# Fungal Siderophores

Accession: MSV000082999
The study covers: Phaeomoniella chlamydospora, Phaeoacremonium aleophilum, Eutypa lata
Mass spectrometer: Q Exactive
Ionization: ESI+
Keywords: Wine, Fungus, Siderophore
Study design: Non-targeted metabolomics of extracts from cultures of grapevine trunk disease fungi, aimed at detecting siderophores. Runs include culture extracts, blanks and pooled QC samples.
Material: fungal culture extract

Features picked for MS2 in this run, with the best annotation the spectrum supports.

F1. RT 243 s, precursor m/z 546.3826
89.060 (100, C4H9O2+), 546.384 (52, C25H56NO11+ (precursor)), 133.086 (49), 59.049 (15, C3H7O+), 177.112 (12), 87.044 (10, C4H7O2+), 90.063 (9), 103.075 (9, C5H11O2+), 147.101 (8, C7H15O3+), 501.323 (7, C23H49O11+ (C2H7N lost)), 134.089 (6), 488.315 (6), 191.128 (6, C9H19O4+), 131.070 (2), 283.174 (2), 387.704 (2), 101.060 (2), 249.824 (2), 107.070 (1), 73.065 (1), 129.148 (1), 60.053 (1)
Result: C25H56NO11+; most likely C25H52O11 as [M+NH4]+. No structure assigned. Likely class: Organooxygen compounds.
Candidates for C25H52O11 [M+NH4]+, with the chance of each: CC(CO)OCC(C)OCC(C)OCC(C)OCC(C)OCCOCCOCCOCCOCCO (in silico) (0.11) | CC(O)COC(C)COC(C)COC(C)COC(C)COCCOCCOCCOCCOCCO (in silico) (0.05) | not listed (0.84)

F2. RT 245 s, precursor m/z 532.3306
103.039 (100, C4H7O3+), 532.332 (36, C23H50NO12+ (precursor)), 89.060 (26, C4H9O2+), 87.044 (24, C4H7O2+), 133.086 (16), 515.305 (15, C23H47O12+ (NH3 lost)), 59.049 (13, C3H7O+), 117.054 (12, C5H9O3+), 147.065 (8, C6H11O4+), 103.075 (6, C5H11O2+), 101.060 (5, C5H9O2+), 131.070 (5, C6H11O3+), 147.102 (3), 161.081 (3), 177.112 (3), 163.096 (3), 235.117 (2), 205.107 (2), 73.029 (2), 191.091 (1), 191.128 (1), 119.070 (1)
Result: C23H50NO12+; most likely C23H46O12 as [M+NH4]+. No structure assigned. Likely class: Carboxylic acids and derivatives.

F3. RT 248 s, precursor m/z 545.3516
89.060 (100, C4H9O2+), 133.086 (54), 545.352 (23, C25H53O12+ (precursor)), 59.049 (14, C3H7O+), 87.044 (14, C4H7O2+), 177.112 (13), 147.101 (10, C7H15O3+), 103.075 (9, C5H11O2+), 191.127 (5, C9H19O4+), 101.060 (5, C5H9O2+), 131.070 (3), 283.174 (3), 235.153 (3), 107.070 (3), 297.190 (2), 341.216 (2), 239.149 (2), 221.138 (2), 175.097 (2), 73.065 (2), 129.091 (2), 73.029 (2)
Result: The ion is C25H53O12+. Likely class: Organooxygen compounds.

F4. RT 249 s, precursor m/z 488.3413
89.060 (100, C4H9O2+), 488.342 (71, C22H50NO10+ (precursor)), 59.049 (56, C3H7O+), 471.315 (50, C22H47O10+ (NH3 lost)), 133.086 (48), 103.075 (33, C5H11O2+), 147.101 (21, C7H15O3+), 87.044 (10, C4H7O2+), 191.127 (9, C9H19O4+), 101.059 (9, C5H9O2+), 177.112 (6), 413.274 (5, C19H41O9+ (C3H9NO lost)), 205.143 (5, C10H21O4+), 161.117 (4, C8H17O3+), 73.028 (4), 131.070 (3), 235.153 (2), 145.086 (2), 249.168 (2), 87.080 (2), 129.091 (2), 85.065 (2)
Result: C22H50NO10+; most likely C22H46O10 as [M+NH4]+. No structure assigned. Likely class: Organooxygen compounds.
Candidates for C22H46O10 [M+NH4]+, with the chance of each: CCCOCCOCCOCCOCCOCCOCCOCCOCCOCCOC (0.28) | COCCOCCOCCOCCOCCOCCOCCOCCOCCOC(C)C (0.11) | not listed (0.61)

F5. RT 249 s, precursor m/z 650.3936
103.039 (100, C4H7O3+), 89.060 (42, C4H9O2+), 133.086 (26), 87.044 (20, C4H7O2+), 650.395 (19, C28H60NO15+ (precursor)), 59.050 (10, C3H7O+), 147.065 (7, C6H11O4+), 117.054 (6, C5H9O3+), 131.070 (6, C6H11O3+), 177.112 (6), 103.075 (4), 163.096 (3), 101.060 (3), 633.368 (3), 121.086 (3), 117.091 (2), 235.117 (1), 191.091 (1), 207.123 (1), 147.101 (1), 447.347 (1), 73.065 (1)
Result: C28H60NO15+; most likely C28H56O15 as [M+NH4]+. No structure assigned. Likely class: Carboxylic acids and derivatives.
Candidates for C28H56O15 [M+NH4]+, with the chance of each: CCOC(=O)COCCOCCOCCOCCOCCOCCOCCOCCOCCOCCOCCOCCO (in silico) (0.06) | COC(=O)CCOCCOCCOCCOCCOCCOCCOCCOCCOCCOCCOCCOCCO (0.04) | not listed (0.90)

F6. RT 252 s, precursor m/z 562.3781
89.060 (100, C4H9O2+), 133.086 (60), 562.378 (38, C25H56NO12+ (precursor)), 545.352 (14, C25H53O12+ (NH3 lost)), 177.112 (13), 87.044 (11, C4H7O2+), 59.049 (8, C3H7O+), 147.101 (5, C7H15O3+), 103.075 (5, C5H11O2+), 131.070 (4), 191.127 (3), 101.059 (3), 107.070 (2), 221.138 (2), 175.096 (2), 283.174 (1), 129.091 (1), 85.065 (1), 235.152 (1), 73.065 (1), 239.148 (1), 447.346 (1)
Result: C25H56NO12+; most likely C25H52O12 as [M+NH4]+. No structure assigned. Likely class: Organooxygen compounds.
Candidates for C25H52O12 [M+NH4]+, with the chance of each: CC(C)OCCOCCOCCOCCOCCOCCOCCOCCOCCOCCOCCO (0.06) | CCOCCOCCOCCOCCOCCOCCOCCOCCOCCOCCOCCOC (0.05) | CC(COCCOCCOCCOCCOCCO)OCC(C)OCC(C)OCCOCCOCCO (in silico) (0.04) | not listed (0.85)

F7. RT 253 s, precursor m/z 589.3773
89.060 (100, C4H9O2+), 133.086 (53), 589.379 (16, C27H57O13+ (precursor)), 59.050 (15, C3H7O+), 87.044 (15, C4H7O2+), 147.101 (12, C7H15O3+), 177.112 (12), 103.075 (8, C5H11O2+), 101.060 (6, C5H9O2+), 191.127 (5, C9H19O4+), 131.070 (5, C6H11O3+), 175.096 (3), 283.174 (2), 297.189 (2), 385.241 (2), 531.337 (2), 341.216 (2), 447.348 (2), 221.138 (2), 73.065 (2), 129.091 (2), 235.154 (2)
Result: The ion is C27H57O13+. Likely class: Organooxygen compounds.

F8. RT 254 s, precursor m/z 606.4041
89.060 (100, C4H9O2+), 133.086 (55), 606.405 (31, C27H60NO13+ (precursor)), 59.049 (12, C3H7O+), 87.044 (12, C4H7O2+), 177.112 (10), 589.378 (8, C27H57O13+ (NH3 lost)), 147.101 (7, C7H15O3+), 103.075 (7, C5H11O2+), 101.060 (4), 131.070 (3), 191.128 (3), 175.096 (2), 129.091 (2), 85.065 (1), 221.138 (1), 73.028 (1), 235.153 (1), 73.065 (1), 107.070 (1), 117.091 (1)
Result: C27H60NO13+; most likely C27H56O13 as [M+NH4]+. No structure assigned.

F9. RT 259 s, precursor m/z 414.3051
59.049 (100, C3H7O+), 397.280 (83, C19H41O8+ (NH3 lost)), 89.060 (65, C4H9O2+), 103.075 (46, C5H11O2+), 133.086 (41), 373.197 (38), 161.117 (15, C8H17O3+), 117.091 (12, C6H13O2+), 354.263 (9), 177.113 (8), 280.698 (7), 73.029 (7, C3H5O2+), 222.009 (6), 83.885 (6), 200.986 (6), 84.894 (5)
Result: C19H44NO8+; most likely C19H40O8 as [M+NH4]+. No structure assigned. Likely class: Organooxygen compounds.

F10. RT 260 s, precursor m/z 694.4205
103.039 (100, C4H7O3+), 89.060 (86, C4H9O2+), 133.086 (51), 87.044 (34, C4H7O2+), 73.029 (21, C3H5O2+), 694.420 (19, C30H64NO16+ (precursor)), 177.112 (6), 131.070 (6, C6H11O3+), 547.070 (5), 318.393 (5), 59.049 (4, C3H7O+), 190.126 (4), 100.908 (4)
Result: C30H64NO16+; most likely C30H60O16 as [M+NH4]+. No structure assigned. Likely class: Carboxylic acids and derivatives.
Candidates for C30H60O16 [M+NH4]+, with the chance of each: CCOC(=O)COCCOCCOCCOCCOCCOCCOCCOCCOCCOCCOCCOCCOCCO (in silico) (0.11) | COCCOCCOCCOCCOCCOCCOCCOCCOCCOCCOCCOCCOCCOCC(=O)OC (0.04) | not listed (0.85)

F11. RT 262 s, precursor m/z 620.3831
103.039 (100, C4H7O3+), 89.060 (36, C4H9O2+), 620.383 (24, C27H58NO14+ (precursor)), 133.086 (21), 87.044 (19, C4H7O2+), 59.049 (14, C3H7O+), 117.054 (9, C5H9O3+), 147.065 (8, C6H11O4+), 177.112 (5), 103.075 (5, C5H11O2+), 603.358 (5, C27H55O14+ (NH3 lost)), 101.060 (4), 131.070 (3), 191.091 (3), 147.101 (3), 73.028 (2), 163.096 (2), 121.085 (2), 107.070 (2), 119.070 (2), 235.118 (1)
Result: C27H58NO14+; most likely C27H54O14 as [M+NH4]+. No structure assigned. Likely class: Carboxylic acids and derivatives.

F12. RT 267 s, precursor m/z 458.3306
59.050 (100, C3H7O+), 441.305 (79, C21H45O9+ (NH3 lost)), 103.075 (63, C5H11O2+), 89.060 (53, C4H9O2+), 458.333 (46, C21H48NO9+ (precursor)), 147.101 (24, C7H15O3+), 161.117 (18, C8H17O3+), 133.086 (12), 101.059 (10, C5H9O2+), 205.143 (10, C10H21O4+), 117.091 (9, C6H13O2+), 87.044 (8, C4H7O2+), 73.028 (7, C3H5O2+), 219.160 (5, C11H23O4+), 383.265 (5, C18H39O8+ (C3H9NO lost)), 263.186 (5), 191.128 (4), 57.034 (3), 325.223 (3), 115.075 (3), 101.096 (2), 281.197 (2)
Result: C21H48NO9+; most likely C21H44O9 as [M+NH4]+. No structure assigned. Likely class: Organooxygen compounds.
Candidates for C21H44O9 [M+NH4]+, with the chance of each: CCCCOCCOCCOCCOCCOCCOCCOCCOCCOC (0.17) | not listed (0.83)

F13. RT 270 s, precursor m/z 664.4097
103.039 (100, C4H7O3+), 89.060 (36, C4H9O2+), 133.086 (25), 87.044 (18, C4H7O2+), 664.411 (17, C29H62NO15+ (precursor)), 59.050 (10, C3H7O+), 147.065 (10, C6H11O4+), 177.112 (6), 117.054 (5, C5H9O3+), 131.070 (5, C6H11O3+), 103.075 (5, C5H11O2+), 101.060 (4), 147.102 (3), 191.091 (3), 647.382 (3), 107.070 (3), 163.096 (2), 73.029 (2), 175.096 (1), 73.065 (1), 121.086 (1), 207.121 (1)
Result: C29H62NO15+; most likely C29H58O15 as [M+NH4]+. No structure assigned.

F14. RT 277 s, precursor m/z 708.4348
103.039 (100, C4H7O3+), 89.060 (38, C4H9O2+), 133.086 (25), 87.044 (19, C4H7O2+), 708.435 (11, C31H66NO16+ (precursor)), 147.065 (10, C6H11O4+), 59.050 (9, C3H7O+), 117.054 (7, C5H9O3+), 177.112 (5), 131.070 (5, C6H11O3+), 103.075 (4, C5H11O2+), 147.102 (3), 207.123 (3), 107.070 (3), 101.060 (3), 163.096 (3), 235.117 (1), 191.090 (1), 121.086 (1), 73.028 (1)
Result: C31H66NO16+; most likely C31H62O16 as [M+NH4]+. No structure assigned. Likely class: Carboxylic acids and derivatives.

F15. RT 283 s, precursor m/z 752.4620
103.039 (100, C4H7O3+), 89.060 (51, C4H9O2+), 133.086 (28), 87.044 (22, C4H7O2+), 59.049 (12, C3H7O+), 147.065 (9, C6H11O4+), 752.461 (8, C33H70NO17+ (precursor)), 117.054 (6, C5H9O3+), 103.075 (6, C5H11O2+), 101.060 (5, C5H9O2+), 177.112 (5), 131.070 (5, C6H11O3+), 73.029 (2), 530.168 (2), 491.496 (2), 110.050 (1), 417.143 (1), 147.101 (1), 129.091 (1), 73.065 (1)
Result: C33H70NO17+; most likely C33H66O17 as [M+NH4]+. No structure assigned.

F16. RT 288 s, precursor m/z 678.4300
103.039 (100, C4H7O3+), 89.060 (35, C4H9O2+), 87.044 (35, C4H7O2+), 678.427 (19, C30H64NO15+ (precursor)), 59.049 (19, C3H7O+), 133.086 (19), 117.054 (16, C5H9O3+), 147.065 (8, C6H11O4+), 101.060 (6, C5H9O2+), 103.075 (5, C5H11O2+), 147.101 (4), 177.112 (4), 131.070 (4), 107.070 (3), 161.081 (3), 73.028 (3), 163.097 (2), 661.402 (2), 119.070 (2), 191.090 (1)
Result: C30H64NO15+; most likely C30H60O15 as [M+NH4]+. No structure assigned. Likely class: Carboxylic acids and derivatives.
Candidates for C30H60O15 [M+NH4]+, with the chance of each: CC(C)(C)OC(=O)COCCOCCOCCOCCOCCOCCOCCOCCOCCOCCOCCOCCO (0.16) | COC(=O)COCCOCCOCCOCCOCCOCCOCCOCCOCCOCCOCCOCCOC(C)C (0.08) | not listed (0.76)

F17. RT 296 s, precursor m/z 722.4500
103.039 (100, C4H7O3+), 89.060 (33, C4H9O2+), 87.044 (22, C4H7O2+), 133.086 (19), 722.450 (12, C32H68NO16+ (precursor)), 59.049 (11, C3H7O+), 147.065 (10, C6H11O4+), 117.054 (7, C5H9O3+), 103.075 (6, C5H11O2+), 131.070 (6, C6H11O3+), 101.060 (6, C5H9O2+), 177.112 (4), 163.096 (3), 147.101 (2), 73.029 (2), 191.091 (2), 235.117 (1), 107.070 (1), 119.070 (1), 161.081 (1), 207.122 (1)
Result: C32H68NO16+; most likely C32H64O16 as [M+NH4]+. No structure assigned. Likely class: Carboxylic acids and derivatives.
Candidates for C32H64O16 [M+NH4]+, with the chance of each: CC(C)(C)OC(=O)COCCOCCOCCOCCOCCOCCOCCOCCOCCOCCOCCOCCOCCO (0.48) | not listed (0.52)

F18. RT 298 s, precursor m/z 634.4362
89.060 (100, C4H9O2+), 133.086 (47), 59.049 (31, C3H7O+), 634.437 (29, C29H64NO13+ (precursor)), 103.075 (19, C5H11O2+), 147.101 (19, C7H15O3+), 87.044 (11, C4H7O2+), 101.060 (10, C5H9O2+), 617.410 (7, C29H61O13+ (NH3 lost)), 191.128 (7, C9H19O4+), 177.112 (6), 73.029 (3), 145.086 (2), 131.070 (2), 129.091 (2), 85.065 (2), 161.117 (2), 205.143 (2), 87.080 (2), 131.106 (1), 73.065 (1), 249.169 (1)
Result: C29H64NO13+; most likely C29H60O13 as [M+NH4]+. No structure assigned. Likely class: Organooxygen compounds.

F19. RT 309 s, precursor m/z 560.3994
59.050 (100, C3H7O+), 89.060 (81, C4H9O2+), 103.075 (60, C5H11O2+), 560.403 (53, C26H58NO11+ (precursor)), 147.101 (33, C7H15O3+), 543.374 (23, C26H55O11+ (NH3 lost)), 133.086 (23), 73.029 (20, C3H5O2+), 101.060 (18, C5H9O2+), 87.044 (14, C4H7O2+), 161.117 (13, C8H17O3+), 205.143 (8, C10H21O4+), 117.091 (5, C6H13O2+), 191.128 (5, C9H19O4+), 57.034 (4), 87.080 (3), 115.075 (3), 85.065 (3), 145.086 (2), 447.350 (2), 107.070 (2), 177.112 (2)
Result: C26H58NO11+; most likely C26H54O11 as [M+NH4]+. No structure assigned. Likely class: Organooxygen compounds.

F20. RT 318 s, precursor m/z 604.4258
89.060 (100, C4H9O2+), 59.050 (45, C3H7O+), 133.086 (39), 604.427 (36, C28H62NO12+ (precursor)), 103.075 (33, C5H11O2+), 147.101 (29, C7H15O3+), 87.044 (14, C4H7O2+), 101.060 (13, C5H9O2+), 587.399 (10, C28H59O12+ (NH3 lost)), 191.127 (8, C9H19O4+), 73.029 (7, C3H5O2+), 161.117 (5, C8H17O3+), 177.112 (4), 205.144 (4), 117.091 (3), 131.070 (3), 145.085 (2), 107.070 (2), 249.170 (2), 85.065 (2), 57.034 (2), 129.091 (2)
Result: C28H62NO12+; most likely C28H58O12 as [M+NH4]+. No structure assigned. Likely class: Organooxygen compounds.

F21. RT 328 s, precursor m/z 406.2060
371.169 (100, C18H27O8+ (H2O + NH3 lost)), 353.159 (73, C18H25O7+ (2 H2O + NH3 lost)), 151.148 (48, C11H19+), 95.085 (37, C7H11+), 335.148 (29, C18H23O6+ (H9NO3 lost)), 123.117 (24, C9H15+), 137.132 (24, C10H17+), 81.070 (22, C6H9+), 109.101 (20, C8H13+), 239.164 (19, C14H23O3+ (C4H9NO6 lost)), 343.175 (14, C17H27O7+ (CH5NO2 lost)), 69.070 (14, C5H9+), 307.153 (14, C17H23O5+ (CH9NO4 lost)), 245.153 (12, C16H21O2+ (C2H11NO7 lost)), 263.164 (11, C16H23O3+ (C2H9NO6 lost)), 289.143 (11, C17H21O4+ (CH11NO5 lost)), 221.153 (11, C14H21O2+ (C4H11NO7 lost)), 291.158 (11, C17H23O4+ (CH9NO5 lost)), 271.132 (10, C17H19O3+ (CH13NO6 lost)), 325.163 (10, C17H25O6+ (CH7NO3 lost)), 273.147 (10, C17H21O3+ (CH11NO6 lost)), 317.138 (10, C18H21O5+ (H11NO4 lost))
Result: C18H32NO9+; most likely C18H28O9 as [M+NH4]+. No structure assigned.

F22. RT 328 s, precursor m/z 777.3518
371.169 (100, C18H27O8+), 353.159 (22, C18H25O7+), 151.148 (20, C11H19+), 95.085 (15, C7H11+), 81.070 (11, C6H9+), 335.148 (10, C18H23O6+), 123.117 (10, C9H15+), 109.101 (9, C8H13+), 389.180 (8, C18H29O9+), 137.132 (7, C10H17+), 307.152 (6, C17H23O5+), 289.144 (5, C17H21O4+), 69.070 (5, C5H9+), 245.153 (5, C16H21O2+), 239.164 (5, C14H23O3+), 263.164 (5, C16H23O3+), 261.148 (4, C16H21O3+), 271.133 (4, C17H19O3+), 221.154 (4, C14H21O2+), 325.164 (4), 291.159 (4), 193.159 (4)
Result: The ion is C36H57O18+.

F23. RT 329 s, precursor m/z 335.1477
335.148 (100, C18H23O6+ (precursor)), 273.147 (19, C17H21O3+ (CH2O3 lost)), 289.142 (18, C17H21O4+ (CH2O2 lost)), 271.132 (18, C17H19O3+ (CH2O2 + H2O lost)), 317.138 (17, C18H21O5+ (H2O lost)), 255.137 (15, C17H19O2+ (CH4O4 lost)), 227.143 (14, C16H19O+ (C2H4O5 lost)), 243.137 (12, C16H19O2+ (C2H4O4 lost)), 299.127 (11, C18H19O4+ (2 H2O lost)), 245.153 (10, C16H21O2+ (C2H2O4 lost)), 260.140 (9), 203.143 (9, C14H19O+ (C4H4O5 lost)), 95.085 (8, C7H11+), 214.135 (8), 253.122 (7, C17H17O2+ (CH6O4 lost)), 291.158 (6, C17H23O4+ (CO2 lost)), 261.148 (6, C16H21O3+ (C2H2O3 lost)), 215.070 (6, C13H11O3+ (C5H12O3 lost)), 185.132 (6, C14H17+ (C4H6O6 lost)), 109.101 (6, C8H13+), 149.132 (6, C11H17+ (C7H6O6 lost)), 107.085 (5, C8H11+)
Result: The ion is C18H23O6+.

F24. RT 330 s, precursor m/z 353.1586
353.159 (100, C18H25O7+ (precursor)), 335.148 (35, C18H23O6+ (H2O lost)), 263.164 (29, C16H23O3+ (C2H2O4 lost)), 245.153 (29, C16H21O2+ (C2H4O5 lost)), 307.153 (25, C17H23O5+ (CH2O2 lost)), 273.148 (24, C17H21O3+ (CH4O4 lost)), 289.142 (20, C17H21O4+ (CH2O2 + H2O lost)), 95.085 (20, C7H11+), 271.132 (19, C17H19O3+ (CH6O4 lost)), 317.137 (15, C18H21O5+ (2 H2O lost)), 123.116 (13, C9H15+), 109.101 (12, C8H13+), 81.070 (12, C6H9+), 163.148 (11, C12H19+ (C6H6O7 lost)), 227.143 (10, C16H19O+ (C2H6O6 lost)), 255.137 (10, C17H19O2+ (CH6O5 lost)), 278.151 (10), 243.137 (10, C16H19O2+ (C2H6O5 lost)), 299.126 (10, C18H19O4+ (3 H2O lost)), 137.132 (9, C10H17+), 261.148 (9, C16H21O3+ (C2H4O4 lost)), 151.148 (9, C11H19+)
Result: The ion is C18H25O7+.

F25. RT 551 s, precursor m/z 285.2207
285.220 (100, C20H29O+ (precursor)), 229.158 (15, C16H21O+ (C4H8 lost)), 267.210 (5, C20H27+ (H2O lost)), 215.143 (5, C15H19O+ (C5H10 lost)), 161.096 (4, C11H13O+ (C9H16 lost)), 243.173 (4, C17H23O+ (C3H6 lost)), 109.101 (4, C8H13+ (C12H16O lost)), 107.085 (3, C8H11+ (C12H18O lost)), 159.080 (2, C11H11O+ (C9H18 lost)), 123.116 (2, C9H15+ (C11H14O lost)), 69.070 (2, C5H9+), 159.116 (2, C12H15+ (C8H14O lost)), 173.096 (1, C12H13O+ (C8H16 lost)), 157.102 (1, C12H13+ (C8H16O lost)), 145.101 (1, C11H13+ (C9H16O lost)), 71.086 (1, C5H11+), 171.117 (1, C13H15+ (C7H14O lost)), 161.132 (1, C12H17+ (C8H12O lost)), 189.127 (1, C13H17O+ (C7H12 lost)), 277.327 (1), 267.173 (1), 183.116 (1, C14H15+ (C6H14O lost))
Result: The ion is C20H29O+.
